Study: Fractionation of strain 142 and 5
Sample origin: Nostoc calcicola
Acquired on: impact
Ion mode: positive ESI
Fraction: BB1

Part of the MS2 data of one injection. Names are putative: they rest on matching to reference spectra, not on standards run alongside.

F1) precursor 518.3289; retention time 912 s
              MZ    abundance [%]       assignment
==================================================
        104.1083             42.3       C5H14NO+
        109.1026              4.4         C8H13+
        184.0751            100.0     C5H15NO4P+
        185.0795              4.7
        186.1057              4.2
        239.2374              9.5       C16H31O+
        285.1787             14.3
        306.6683              6.1
        307.1760              4.3
        313.2779              8.7      C19H37O3+
        314.2808              5.1
        403.7923              4.9
        404.2920             12.3 C21H43NO4P+ loss of C5H6O3
        404.7958              9.4
        405.2936              4.2
        500.3192              7.9 C26H47NO6P+ loss of H2O
        513.3235              6.0
        518.3293             53.6      precursor
Assignment: [M+H]+ of LPC 18:3, C26H48NO7P (rule-based lipid annotation). The chain is known only by its carbons and double bonds.

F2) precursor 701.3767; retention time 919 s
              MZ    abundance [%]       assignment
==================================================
        102.0681              4.7       C3H8N3O+
        117.0917             25.0       C6H13O2+
        124.0846              9.0
        133.0868             17.6
        146.0952              6.8     C5H12N3O2+
        155.1006              7.9
        177.1140             18.1
        188.1069              3.7
        199.1278              3.7
        221.1419              5.9
        233.1777              5.4
        243.1548              4.1
        391.2240              3.9
        701.3800            100.0      precursor
Assignment: Ion C41H46FN8O2+; neutral C41H45FN8O2, RDBE 23; structure open.

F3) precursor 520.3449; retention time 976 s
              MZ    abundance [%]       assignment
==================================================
        104.1080             45.3       C5H14NO+
        105.1111              2.8
        184.0755            100.0
        185.0775              5.7
        258.1123              3.0
        337.2776              2.1
        502.3345              8.6 C26H49NO6P+ loss of H2O
        503.3405              3.0
        520.3455             67.5      precursor
Assignment: lysophosphatidylcholine; LPC 18:2; C26H50NO7P; [M+H]+.

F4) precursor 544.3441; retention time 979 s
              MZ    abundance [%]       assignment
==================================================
        104.1082             40.8       C5H14NO+
        109.1035              6.2         C8H13+
        117.0912              5.8       C6H13O2+
        121.1017              5.7         C9H13+
        133.0871             21.0
        135.1186              5.7        C10H15+
        155.1017              7.6
        177.1123              4.9
        184.0746            100.0     C5H15NO4P+
        185.0794             12.8
        483.2483              8.3
        526.3303              6.4 C28H49NO6P+ loss of H2O
        527.3347              5.9
        542.3331              8.2
        544.3446             83.5      precursor
Assignment: Lipid: LPC 20:4 (C28H50NO7P, [M+H]+).

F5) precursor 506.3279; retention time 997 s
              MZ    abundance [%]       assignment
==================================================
         90.0910              2.0
        104.1075             30.8       C5H14NO+
        117.0917              3.1
        170.0596             19.7     C4H13NO4P+
        184.0748             65.5     C5H15NO4P+
        244.1001              4.6     C14H14NO3+
        258.1107              2.5
        337.2770            100.0 C21H37O3+ loss of C4H12NO4P
        338.2806             26.8
        488.3151              4.4 C25H47NO6P+ loss of H2O
        490.3330              8.6
        506.3260             10.7      precursor
Assignment: lysophosphatidylcholine; LPC 17:2; C25H48NO7P; [M+H]+.

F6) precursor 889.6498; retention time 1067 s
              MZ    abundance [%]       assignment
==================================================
        117.0925            100.0       C6H13O2+
        124.0815             19.7
        133.0871             39.0
        144.0761             10.0
        146.0963             12.2
        155.1002             11.3
        166.0908             10.4
        175.1348             42.2
        177.1131             29.8
        188.1051             17.6
        199.1280             14.7
        210.1195             13.8
        221.1399             13.3
        232.1294             12.3
        233.1765             26.0
        234.1778              6.8
        291.2134              6.8        C22H27+
        887.6240              7.1
Assignment: Ion C45H93O16+, likely [M+H]+ of C45H92O16; structure open. Likely class: Organooxygen compounds. Estimated probability 0.91.
Chance of each structure for C45H92O16 [M+H]+: 0.36 CC(O)COC(C)COC(C)COC(C)COC(C)COC(C)COC(C)COC(C)COC(C)COC(C)COC(C)COC(C)COC(C)COC(C)COC(C)CO; 0.64 not listed

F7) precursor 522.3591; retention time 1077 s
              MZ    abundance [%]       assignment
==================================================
        104.1079             63.0       C5H14NO+
        105.1091              2.8
        115.0757              4.6       C6H11O2+
        117.0934              8.3       C6H13O2+
        124.0808              9.0
        133.0876              6.2
        155.0997              4.0
        177.1139              6.6
        184.0751            100.0     C5H15NO4P+
        185.0798              8.6
        258.1120              4.1
        313.2779              3.0
        339.2898              4.2 C21H39O3+ loss of C5H14NO4P
        504.3532             10.1 C26H51NO6P+ loss of H2O
        505.3509              4.6
        522.3594             76.3      precursor
Assignment: lysophosphatidylcholine; LPC 18:1; C26H52NO7P; [M+H]+.

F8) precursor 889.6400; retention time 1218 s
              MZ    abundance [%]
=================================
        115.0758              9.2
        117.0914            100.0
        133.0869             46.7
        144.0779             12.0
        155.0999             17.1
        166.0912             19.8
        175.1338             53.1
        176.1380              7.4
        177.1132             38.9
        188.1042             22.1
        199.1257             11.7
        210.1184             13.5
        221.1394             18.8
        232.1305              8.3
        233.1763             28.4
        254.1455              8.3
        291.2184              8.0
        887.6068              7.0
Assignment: Unknown.

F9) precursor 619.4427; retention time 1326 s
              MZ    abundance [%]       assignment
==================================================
         97.1029              8.7         C7H13+
        102.0680             21.8
        115.0778              7.8       C6H11O2+
        117.0920             39.7       C6H13O2+
        124.0814             26.4
        133.0864             62.7
        144.0773             14.0
        146.0958             19.2
        155.1006             23.0
        166.0916             13.4
        168.1086              7.0
        175.1347             24.4
        177.1130             42.7
        188.1055              8.1
        210.1169              9.9
        221.1400             10.3
        233.1760              6.5
        619.4420            100.0      precursor
Assignment: Ion C31H64NaO10+, likely [M+Na]+ of C31H64O10; structure open. Estimated probability 0.93.

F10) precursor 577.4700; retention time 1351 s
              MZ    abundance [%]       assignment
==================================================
         95.0863             13.3         C7H11+
         97.1018             34.2         C7H13+
        109.1019             17.5         C8H13+
        111.1179             40.1         C8H15+
        123.1177             19.7         C9H15+
        125.1338             26.4         C9H17+
        137.1335             13.6        C10H17+
        139.1493             15.4        C10H19+
        151.1495             12.7        C11H19+
        153.1648             11.3        C11H21+
        165.1652              6.1        C12H21+
        167.1807              5.9        C12H23+
        181.1964              6.1        C13H25+
        361.3867             32.0
        362.3906             10.7
        379.3970            100.0 C26H51O+ loss of C6H14O7
        380.3999             30.5
        415.4187              5.1 C26H55O3+ loss of C6H10O5
Assignment: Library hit: CC(O)CCCCCCCCCCCCCCCCCCCCCC(O)CCOC1OC(CO)C(O)C(O)C1O; C32H64O8; [M+H]+. Chain, branch and double-bond positions are not determined. Belongs to Lipids and lipid-like molecules > Fatty Acyls.
